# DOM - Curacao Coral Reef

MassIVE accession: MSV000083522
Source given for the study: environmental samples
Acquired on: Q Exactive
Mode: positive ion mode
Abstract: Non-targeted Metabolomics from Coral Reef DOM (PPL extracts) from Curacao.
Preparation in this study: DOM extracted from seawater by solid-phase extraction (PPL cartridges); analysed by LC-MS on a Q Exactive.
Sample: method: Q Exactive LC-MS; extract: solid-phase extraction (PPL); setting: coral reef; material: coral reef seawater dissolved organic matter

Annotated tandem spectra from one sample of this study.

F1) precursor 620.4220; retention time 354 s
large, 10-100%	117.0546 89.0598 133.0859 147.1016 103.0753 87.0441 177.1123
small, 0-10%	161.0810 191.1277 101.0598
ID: Ion C28H62NO13+, likely [M+NH4]+ of C28H58O13; structure open.
Annotated peaks: 191.1277: C9H19O4+ | 177.1123: C8H17O4+ | 161.0810: C7H13O4+ | 147.1016: C7H15O3+ | 133.0859: C6H13O3+ | 117.0546: C5H9O3+ | 103.0753: C5H11O2+ | 101.0598: C5H9O2+ | 89.0598: C4H9O2+ | 87.0441: C4H7O2+

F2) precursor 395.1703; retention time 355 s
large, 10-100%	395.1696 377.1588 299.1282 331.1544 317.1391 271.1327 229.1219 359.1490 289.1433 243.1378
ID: Ion formula C20H27O8+; adduct and structure open.
Annotated peaks: 395.1696: C20H27O8+ precursor | 377.1588: C20H25O7+ (loss of H2O) | 359.1490: C20H23O6+ (loss of 2 H2O) | 331.1544: C19H23O5+ (loss of CH2O2 + H2O) | 317.1391: C18H21O5+ (loss of C2H6O3) | 299.1282: C18H19O4+ (loss of C2H8O4) | 289.1433: C17H21O4+ | 271.1327: C17H19O3+ | 243.1378: C16H19O2+ | 229.1219: C15H17O2+

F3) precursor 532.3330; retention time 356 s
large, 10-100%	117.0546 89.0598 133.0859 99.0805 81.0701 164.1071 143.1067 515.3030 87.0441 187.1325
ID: Ion C23H50NO12+, likely [M+NH4]+ of C23H46O12; structure open.
Annotated peaks: 187.1325: C10H19O3+ | 164.1071: C10H14NO+ | 143.1067: C8H15O2+ | 133.0859: C6H13O3+ | 117.0546: C5H9O3+ | 99.0805: C6H11O+ | 89.0598: C4H9O2+ | 87.0441: C4H7O2+ | 81.0701: C6H9+

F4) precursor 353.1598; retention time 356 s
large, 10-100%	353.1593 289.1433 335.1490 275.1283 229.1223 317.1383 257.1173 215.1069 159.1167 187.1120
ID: Ion C18H25O7+, likely [M+H]+ of C18H24O7; structure open.
Annotated peaks: 353.1593: C18H25O7+ precursor | 335.1490: C18H23O6+ (loss of H2O) | 317.1383: C18H21O5+ (loss of 2 H2O) | 289.1433: C17H21O4+ (loss of CH2O2 + H2O) | 275.1283: C16H19O4+ (loss of C2H6O3) | 257.1173: C16H17O3+ (loss of C2H8O4) | 229.1223: C15H17O2+ | 215.1069: C14H15O2+ | 187.1120: C13H15O+ | 159.1167: C12H15+

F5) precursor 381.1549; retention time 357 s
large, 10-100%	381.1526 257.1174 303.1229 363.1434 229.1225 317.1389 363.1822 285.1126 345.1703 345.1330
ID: Ion C19H25O8+, likely [M+H]+ of C19H24O8; structure open.
Annotated peaks: 381.1526: C19H25O8+ precursor | 363.1434: C19H23O7+ (loss of H2O) | 345.1330: C19H21O6+ (loss of 2 H2O) | 317.1389: C18H21O5+ (loss of CH2O2 + H2O) | 303.1229: C17H19O5+ (loss of C2H6O3) | 285.1126: C17H17O4+ (loss of C2H8O4) | 257.1174: C16H17O3+ | 229.1225: C15H17O2+

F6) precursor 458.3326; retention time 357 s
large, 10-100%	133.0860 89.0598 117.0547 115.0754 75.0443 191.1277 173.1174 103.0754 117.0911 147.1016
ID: Ion C21H48NO9+, likely [M+NH4]+ of C21H44O9; structure open.
Annotated peaks: 191.1277: C9H19O4+ | 173.1174: C9H17O3+ | 147.1016: C7H15O3+ | 133.0860: C6H13O3+ | 117.0911: C6H13O2+ | 117.0547: C5H9O3+ | 115.0754: C6H11O2+ | 103.0754: C5H11O2+ | 89.0598: C4H9O2+ | 75.0443: C3H7O2+

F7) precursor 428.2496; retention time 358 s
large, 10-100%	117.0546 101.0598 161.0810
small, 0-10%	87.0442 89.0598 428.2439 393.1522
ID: Ion C18H38NO10+, likely [M+NH4]+ of C18H34O10; structure open.
Annotated peaks: 161.0810: C7H13O4+ | 117.0546: C5H9O3+ | 101.0598: C5H9O2+ | 89.0598: C4H9O2+ | 87.0442: C4H7O2+
Structure candidates for C18H34O10 [M+NH4]+, most likely first: COC(=O)COCCOCCOCCOCCOCCOCCOCC(C)=O (in silico): 0.07 | CCOC(=O)CCOCCOCCOCCOCCOCCOCC(=O)OC: 0.06 | not listed: 0.87

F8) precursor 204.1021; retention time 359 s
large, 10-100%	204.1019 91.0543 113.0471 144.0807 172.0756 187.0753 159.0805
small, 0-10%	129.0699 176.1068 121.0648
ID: Ion formula C12H14NO2+; adduct and structure open.
Annotated peaks: 204.1019: C12H14NO2+ precursor | 187.0753: C12H11O2+ (loss of NH3) | 176.1068: C11H14NO+ (loss of CO) | 172.0756: C11H10NO+ (loss of CH4O) | 159.0805: C11H11O+ (loss of CH3NO) | 144.0807: C10H10N+ (loss of C2H4O2) | 129.0699: C10H9+ (loss of C2H5NO2) | 121.0648: C8H9O+ (loss of C4H5NO) | 91.0543: C7H7+

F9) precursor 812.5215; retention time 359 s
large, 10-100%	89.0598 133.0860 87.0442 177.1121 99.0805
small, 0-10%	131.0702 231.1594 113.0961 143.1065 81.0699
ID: Ion C36H78NO18+, likely [M+NH4]+ of C36H74O18; structure open. Likely class: Organooxygen compounds.
Annotated peaks: 231.1594: C12H23O4+ | 177.1121: C8H17O4+ | 133.0860: C6H13O3+ | 131.0702: C6H11O3+ | 113.0961: C7H13O+ | 99.0805: C6H11O+ | 89.0598: C4H9O2+ | 87.0442: C4H7O2+
Structure candidates for C36H74O18 [M+NH4]+, most likely first: CCC(COCCOCCOCCOCCOCCO)(COCCOCCOCCOCCOCCO)COCCOCCOCCOCCOCCO: 0.30 | CCC(COCCOCCOCCOCCO)(COCCOCCOCCOCCO)COCCOCCOCCOCCOCCOCCOCCO (in silico): 0.05 | CCC(CO)(COCCOCCOCCOCCOCCOCCOCCO)COCCOCCOCCOCCOCCOCCOCCOCCO (in silico): 0.04 | not listed: 0.61

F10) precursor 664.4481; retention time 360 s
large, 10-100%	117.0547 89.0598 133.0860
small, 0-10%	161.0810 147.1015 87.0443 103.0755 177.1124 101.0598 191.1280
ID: Ion C30H66NO14+, likely [M+NH4]+ of C30H62O14; structure open. Likely class: Organooxygen compounds.
Annotated peaks: 177.1124: C8H17O4+ | 161.0810: C7H13O4+ | 147.1015: C7H15O3+ | 133.0860: C6H13O3+ | 117.0547: C5H9O3+ | 103.0755: C5H11O2+ | 89.0598: C4H9O2+ | 87.0443: C4H7O2+

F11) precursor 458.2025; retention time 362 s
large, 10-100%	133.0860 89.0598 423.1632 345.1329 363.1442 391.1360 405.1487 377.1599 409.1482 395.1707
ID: Ion C21H32NO10+, likely [M+NH4]+ of C21H28O10; structure open.
Annotated peaks: 395.1707: C20H27O8+ (loss of CH5NO2) | 377.1599: C20H25O7+ (loss of CH7NO3) | 363.1442: C19H23O7+ (loss of C2H9NO3) | 345.1329: C19H21O6+ | 133.0860: C6H13O3+ | 89.0598: C4H9O2+

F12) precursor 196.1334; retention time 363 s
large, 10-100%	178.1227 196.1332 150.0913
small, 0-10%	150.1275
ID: Ion formula C11H18NO2+; adduct and structure open.
Annotated peaks: 196.1332: C11H18NO2+ precursor | 178.1227: C11H16NO+ (loss of H2O) | 150.0913: C9H12NO+ (loss of C2H6O)

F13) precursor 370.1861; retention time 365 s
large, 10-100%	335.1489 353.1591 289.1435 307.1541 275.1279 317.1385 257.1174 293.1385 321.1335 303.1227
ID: Ion C18H28NO7+, likely [M+NH4]+ of C18H24O7; structure open.
Annotated peaks: 353.1591: C18H25O7+ (loss of NH3) | 335.1489: C18H23O6+ (loss of H2O + NH3) | 321.1335: C17H21O6+ (loss of CH7NO) | 317.1385: C18H21O5+ (loss of 2 H2O + NH3) | 307.1541: C17H23O5+ (loss of CH5NO2) | 303.1227: C17H19O5+ (loss of CH9NO2) | 293.1385: C16H21O5+ (loss of C2H7NO2) | 289.1435: C17H21O4+ (loss of CH7NO3) | 275.1279: C16H19O4+ (loss of C2H9NO3) | 257.1174: C16H17O3+

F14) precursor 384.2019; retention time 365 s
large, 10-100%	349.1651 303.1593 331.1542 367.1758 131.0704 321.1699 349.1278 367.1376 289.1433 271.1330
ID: Ion C19H30NO7+, likely [M+NH4]+ of C19H26O7; structure open.
Annotated peaks: 367.1758: C19H27O7+ (loss of NH3) | 349.1651: C19H25O6+ (loss of H2O + NH3) | 331.1542: C19H23O5+ (loss of 2 H2O + NH3) | 321.1699: C18H25O5+ (loss of CH5NO2) | 303.1593: C18H23O4+ (loss of CH7NO3) | 289.1433: C17H21O4+ (loss of C2H9NO3) | 271.1330: C17H19O3+ | 131.0704: C6H11O3+

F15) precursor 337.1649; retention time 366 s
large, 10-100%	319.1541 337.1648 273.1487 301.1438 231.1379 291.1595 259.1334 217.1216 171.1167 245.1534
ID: Ion formula C18H25O6+; adduct and structure open.
Annotated peaks: 337.1648: C18H25O6+ precursor | 319.1541: C18H23O5+ (loss of H2O) | 301.1438: C18H21O4+ (loss of 2 H2O) | 291.1595: C17H23O4+ (loss of CH2O2) | 273.1487: C17H21O3+ (loss of CH2O2 + H2O) | 259.1334: C16H19O3+ (loss of C2H6O3) | 245.1534: C16H21O2+ (loss of C2H4O4) | 231.1379: C15H19O2+ | 217.1216: C14H17O2+ | 171.1167: C13H15+

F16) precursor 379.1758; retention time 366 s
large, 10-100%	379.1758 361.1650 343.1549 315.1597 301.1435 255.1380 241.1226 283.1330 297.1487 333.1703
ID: Ion formula C20H27O7+; adduct and structure open.
Annotated peaks: 379.1758: C20H27O7+ precursor | 361.1650: C20H25O6+ (loss of H2O) | 343.1549: C20H23O5+ (loss of 2 H2O) | 333.1703: C19H25O5+ (loss of CH2O2) | 315.1597: C19H23O4+ (loss of CH2O2 + H2O) | 301.1435: C18H21O4+ (loss of C2H6O3) | 297.1487: C19H21O3+ (loss of CH6O4) | 283.1330: C18H19O3+ (loss of C2H8O4) | 255.1380: C17H19O2+ | 241.1226: C16H17O2+

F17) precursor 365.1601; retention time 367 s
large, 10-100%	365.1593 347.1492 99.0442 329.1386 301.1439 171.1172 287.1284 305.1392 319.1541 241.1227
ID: Ion formula C19H25O7+; adduct and structure open.
Annotated peaks: 365.1593: C19H25O7+ precursor | 347.1492: C19H23O6+ (loss of H2O) | 329.1386: C19H21O5+ (loss of 2 H2O) | 319.1541: C18H23O5+ (loss of CH2O2) | 305.1392: C17H21O5+ (loss of C2H4O2) | 301.1439: C18H21O4+ (loss of CH2O2 + H2O) | 287.1284: C17H19O4+ (loss of C2H6O3) | 241.1227: C16H17O2+ | 171.1172: C13H15+ | 99.0442: C5H7O2+

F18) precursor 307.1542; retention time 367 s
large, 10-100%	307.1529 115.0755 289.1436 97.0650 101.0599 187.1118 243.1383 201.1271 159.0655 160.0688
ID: Ion formula C17H23O5+; adduct and structure open.
Annotated peaks: 307.1529: C17H23O5+ precursor | 289.1436: C17H21O4+ (loss of H2O) | 243.1383: C16H19O2+ (loss of CH2O2 + H2O) | 201.1271: C14H17O+ | 187.1118: C13H15O+ | 159.0655: C7H11O4+ | 115.0755: C6H11O2+ | 101.0599: C5H9O2+ | 97.0650: C6H9O+

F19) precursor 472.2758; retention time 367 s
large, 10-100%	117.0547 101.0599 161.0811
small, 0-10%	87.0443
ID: Ion C20H42NO11+, likely [M+NH4]+ of C20H38O11; structure open.
Annotated peaks: 161.0811: C7H13O4+ | 117.0547: C5H9O3+ | 101.0599: C5H9O2+ | 87.0443: C4H7O2+
Structure candidates for C20H38O11 [M+NH4]+, most likely first: CCOC(=O)CCOCCOCCOCCOCCOCCOCCOCC(=O)OC: 0.12 | COC(=O)COCCOCCOCCOCCOCCOCCOCCOCC(C)=O (in silico): 0.05 | COC(=O)CCCOCCOCCOCCOCCOCCOCCOCC(=O)OC (in silico): 0.03 | not listed: 0.80

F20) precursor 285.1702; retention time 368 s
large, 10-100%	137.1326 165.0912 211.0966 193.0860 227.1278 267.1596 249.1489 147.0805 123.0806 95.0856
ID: Ion C15H25O5+, likely [M+H]+ of C15H24O5; structure open.
Annotated peaks: 267.1596: C15H23O4+ (loss of H2O) | 249.1489: C15H21O3+ (loss of 2 H2O) | 227.1278: C12H19O4+ (loss of C3H6O) | 211.0966: C11H15O4+ (loss of C4H10O) | 165.0912: C10H13O2+ | 147.0805: C10H11O+ | 137.1326: C10H17+ | 123.0806: C8H11O+ | 95.0856: C7H11+

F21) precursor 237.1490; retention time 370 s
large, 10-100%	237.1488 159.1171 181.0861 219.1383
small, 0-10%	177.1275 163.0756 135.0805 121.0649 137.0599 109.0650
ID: Ion C14H21O3+, likely [M+H]+ of C14H20O3; structure open.
Annotated peaks: 237.1488: C14H21O3+ precursor | 219.1383: C14H19O2+ (loss of H2O) | 181.0861: C10H13O3+ (loss of C4H8) | 177.1275: C12H17O+ (loss of C2H4O2) | 163.0756: C10H11O2+ (loss of C4H10O) | 159.1171: C12H15+ (loss of C2H6O3) | 137.0599: C8H9O2+ | 135.0805: C9H11O+ | 121.0649: C8H9O+ | 109.0650: C7H9O+

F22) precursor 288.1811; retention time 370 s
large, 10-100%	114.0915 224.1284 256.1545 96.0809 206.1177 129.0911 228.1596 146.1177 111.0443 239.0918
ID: Ion formula C14H26NO5+; adduct and structure open.
Annotated peaks: 256.1545: C13H22NO4+ (loss of CH4O) | 228.1596: C12H22NO3+ (loss of C2H4O2) | 224.1284: C12H18NO3+ (loss of C2H8O2) | 206.1177: C12H16NO2+ (loss of C2H10O3) | 146.1177: C7H16NO2+ | 129.0911: C7H13O2+ | 114.0915: C6H12NO+ | 111.0443: C6H7O2+ | 96.0809: C6H10N+

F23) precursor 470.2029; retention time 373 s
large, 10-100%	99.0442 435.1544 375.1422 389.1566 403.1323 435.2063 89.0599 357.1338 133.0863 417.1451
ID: Ion formula C22H32NO10+; adduct and structure open.
Annotated peaks: 357.1338: C20H21O6+ | 133.0863: C6H13O3+ | 99.0442: C5H7O2+ | 89.0599: C4H9O2+

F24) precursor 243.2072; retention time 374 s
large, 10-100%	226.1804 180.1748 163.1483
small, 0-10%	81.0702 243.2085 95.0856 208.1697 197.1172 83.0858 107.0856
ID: Ion C13H27N2O2+, likely [M+H]+ of C13H26N2O2; structure open.
Annotated peaks: 243.2085: C13H27N2O2+ precursor | 226.1804: C13H24NO2+ (loss of NH3) | 208.1697: C13H22NO+ (loss of H2O + NH3) | 180.1748: C12H22N+ (loss of CH5NO2) | 163.1483: C12H19+ (loss of CH8N2O2) | 107.0856: C8H11+ | 95.0856: C7H11+ | 83.0858: C6H11+ | 81.0702: C6H9+
Structure candidates for C13H26N2O2 [M+H]+, most likely first: tridecanediamide, NC(=O)CCCCCCCCCCCC(N)=O: 0.39 | not listed: 0.61

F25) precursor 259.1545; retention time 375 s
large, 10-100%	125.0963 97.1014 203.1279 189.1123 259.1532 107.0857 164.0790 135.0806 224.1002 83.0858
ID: Ion formula C13H23O5+; adduct and structure open.
Annotated peaks: 259.1532: C13H23O5+ precursor | 203.1279: C10H19O4+ (loss of C3H4O) | 189.1123: C9H17O4+ (loss of C4H6O) | 135.0806: C9H11O+ | 125.0963: C8H13O+ | 107.0857: C8H11+ | 97.1014: C7H13+ | 83.0858: C6H11+

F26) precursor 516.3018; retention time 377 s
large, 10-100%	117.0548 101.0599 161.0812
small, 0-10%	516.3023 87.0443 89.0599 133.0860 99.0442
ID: Ion C22H46NO12+, likely [M+NH4]+ of C22H42O12; structure open.
Annotated peaks: 516.3023: C22H46NO12+ precursor | 161.0812: C7H13O4+ | 133.0860: C6H13O3+ | 117.0548: C5H9O3+ | 101.0599: C5H9O2+ | 89.0599: C4H9O2+ | 87.0443: C4H7O2+
Structure candidates for C22H42O12 [M+NH4]+, most likely first: CCOC(=O)CCOCCOCCOCCOCCOCCOCCOCCOCC(=O)OC: 0.06 | COC(=O)COCCOCCOCCOCCOCCOCCOCCOCCOCC(C)=O (in silico): 0.05 | COC(=O)CCCOCCOCCOCCOCCOCCOCCOCCOCC(=O)OC (in silico): 0.03 | not listed: 0.86

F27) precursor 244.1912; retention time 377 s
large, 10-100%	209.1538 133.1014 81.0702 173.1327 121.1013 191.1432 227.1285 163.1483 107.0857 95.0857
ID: Ion formula C13H26NO3+; adduct and structure open.
Annotated peaks: 209.1538: C13H21O2+ (loss of H2O + NH3) | 191.1432: C13H19O+ (loss of 2 H2O + NH3) | 173.1327: C13H17+ (loss of H9NO3) | 163.1483: C12H19+ (loss of CH7NO3) | 133.1014: C10H13+ | 121.1013: C9H13+ | 107.0857: C8H11+ | 95.0857: C7H11+ | 81.0702: C6H9+
Structure candidates for C13H25NO3 [M+H]+, most likely first: 13-amino-13-oxotridecanoic acid, NC(=O)CCCCCCCCCCCC(=O)O (in silico): 0.13 | not listed: 0.87

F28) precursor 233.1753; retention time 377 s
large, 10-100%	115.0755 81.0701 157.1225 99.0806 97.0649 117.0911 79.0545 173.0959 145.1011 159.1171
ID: Ion formula C12H25O4+; adduct and structure open.
Annotated peaks: 157.1225: C9H17O2+ (loss of C3H8O2) | 145.1011: C11H13+ (loss of CH12O4) | 117.0911: C6H13O2+ | 115.0755: C6H11O2+ | 99.0806: C6H11O+ | 97.0649: C6H9O+ | 81.0701: C6H9+ | 79.0545: C6H7+

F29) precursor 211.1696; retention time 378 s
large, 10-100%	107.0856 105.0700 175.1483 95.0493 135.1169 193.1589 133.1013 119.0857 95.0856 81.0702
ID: Ion C13H23O2+, likely [M+H]+ of C13H22O2; structure open.
Annotated peaks: 193.1589: C13H21O+ (loss of H2O) | 175.1483: C13H19+ (loss of 2 H2O) | 135.1169: C10H15+ (loss of C3H8O2) | 133.1013: C10H13+ (loss of C3H10O2) | 107.0856: C8H11+ | 105.0700: C8H9+ | 95.0856: C7H11+ | 95.0493: C6H7O+ | 81.0702: C6H9+

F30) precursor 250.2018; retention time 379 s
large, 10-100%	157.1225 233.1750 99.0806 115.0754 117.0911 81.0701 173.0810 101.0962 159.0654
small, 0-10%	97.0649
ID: Ion C12H28NO4+, likely [M+NH4]+ of C12H24O4; structure open.
Annotated peaks: 233.1750: C12H25O4+ (loss of NH3) | 157.1225: C9H17O2+ (loss of C3H11NO2) | 117.0911: C6H13O2+ | 115.0754: C6H11O2+ | 101.0962: C6H13O+ | 99.0806: C6H11O+ | 97.0649: C6H9O+ | 81.0701: C6H9+

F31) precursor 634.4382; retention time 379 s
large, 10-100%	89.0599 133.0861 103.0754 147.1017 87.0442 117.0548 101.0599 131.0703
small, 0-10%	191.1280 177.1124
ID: Ion C29H64NO13+, likely [M+NH4]+ of C29H60O13; structure open.
Annotated peaks: 191.1280: C9H19O4+ | 177.1124: C8H17O4+ | 147.1017: C7H15O3+ | 133.0861: C6H13O3+ | 131.0703: C6H11O3+ | 117.0548: C5H9O3+ | 103.0754: C5H11O2+ | 101.0599: C5H9O2+ | 89.0599: C4H9O2+ | 87.0442: C4H7O2+

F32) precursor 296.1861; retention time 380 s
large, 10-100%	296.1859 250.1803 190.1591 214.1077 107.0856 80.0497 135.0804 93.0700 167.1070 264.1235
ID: Ion C16H26NO4+, likely [M+H]+ of C16H25NO4; structure open.
Annotated peaks: 296.1859: C16H26NO4+ precursor | 250.1803: C15H24NO2+ (loss of CH2O2) | 214.1077: C10H16NO4+ (loss of C6H10) | 190.1591: C13H20N+ | 167.1070: C10H15O2+ | 135.0804: C9H11O+ | 107.0856: C8H11+ | 93.0700: C7H9+ | 80.0497: C5H6N+

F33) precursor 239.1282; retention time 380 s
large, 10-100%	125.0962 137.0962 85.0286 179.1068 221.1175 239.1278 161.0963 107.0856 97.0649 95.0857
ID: Ion C13H19O4+, likely [M+H]+ of C13H18O4; structure open.
Annotated peaks: 239.1278: C13H19O4+ precursor | 221.1175: C13H17O3+ (loss of H2O) | 179.1068: C11H15O2+ (loss of C2H4O2) | 161.0963: C11H13O+ (loss of C2H6O3) | 137.0962: C9H13O+ | 125.0962: C8H13O+ | 107.0856: C8H11+ | 97.0649: C6H9O+ | 95.0857: C7H11+ | 85.0286: C4H5O2+

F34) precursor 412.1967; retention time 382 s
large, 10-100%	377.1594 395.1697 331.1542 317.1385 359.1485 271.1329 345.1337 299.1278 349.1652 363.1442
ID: Ion C20H30NO8+, likely [M+NH4]+ of C20H26O8; structure open.
Annotated peaks: 395.1697: C20H27O8+ (loss of NH3) | 377.1594: C20H25O7+ (loss of H2O + NH3) | 363.1442: C19H23O7+ (loss of CH7NO) | 359.1485: C20H23O6+ (loss of 2 H2O + NH3) | 349.1652: C19H25O6+ (loss of CH5NO2) | 345.1337: C19H21O6+ (loss of CH9NO2) | 331.1542: C19H23O5+ (loss of CH7NO3) | 317.1385: C18H21O5+ (loss of C2H9NO3) | 299.1278: C18H19O4+ | 271.1329: C17H19O3+

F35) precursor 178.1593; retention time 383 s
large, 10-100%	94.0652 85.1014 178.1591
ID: Ion C12H20N+, likely [M+H]+ of C12H19N; structure open.
Annotated peaks: 178.1591: C12H20N+ precursor | 94.0652: C6H8N+ (loss of C6H12) | 85.1014: C6H13+ (loss of C6H7N)

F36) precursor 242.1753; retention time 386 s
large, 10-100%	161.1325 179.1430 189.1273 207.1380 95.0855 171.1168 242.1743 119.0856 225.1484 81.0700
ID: Ion formula C13H24NO3+; adduct and structure open.
Annotated peaks: 242.1743: C13H24NO3+ precursor | 225.1484: C13H21O3+ (loss of NH3) | 207.1380: C13H19O2+ (loss of H2O + NH3) | 189.1273: C13H17O+ (loss of 2 H2O + NH3) | 179.1430: C12H19O+ (loss of CH5NO2) | 171.1168: C13H15+ (loss of H9NO3) | 161.1325: C12H17+ (loss of CH7NO3) | 119.0856: C9H11+ | 95.0855: C7H11+ | 81.0700: C6H9+

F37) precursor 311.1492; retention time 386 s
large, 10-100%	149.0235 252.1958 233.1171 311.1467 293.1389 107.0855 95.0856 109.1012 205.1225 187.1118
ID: Ion C16H23O6+, likely [M+H]+ of C16H22O6; structure open.
Annotated peaks: 311.1467: C16H23O6+ precursor | 293.1389: C16H21O5+ (loss of H2O) | 233.1171: C14H17O3+ (loss of C2H6O3) | 205.1225: C13H17O2+ | 187.1118: C13H15O+ | 149.0235: C8H5O3+ | 109.1012: C8H13+ | 107.0855: C8H11+ | 95.0856: C7H11+

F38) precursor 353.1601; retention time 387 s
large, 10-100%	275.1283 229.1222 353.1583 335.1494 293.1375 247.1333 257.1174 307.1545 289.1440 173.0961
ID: Ion formula C18H25O7+; adduct and structure open.
Annotated peaks: 353.1583: C18H25O7+ precursor | 335.1494: C18H23O6+ (loss of H2O) | 307.1545: C17H23O5+ (loss of CH2O2) | 289.1440: C17H21O4+ (loss of CH2O2 + H2O) | 275.1283: C16H19O4+ (loss of C2H6O3) | 257.1174: C16H17O3+ (loss of C2H8O4) | 247.1333: C15H19O3+ | 229.1222: C15H17O2+ | 173.0961: C12H13O+
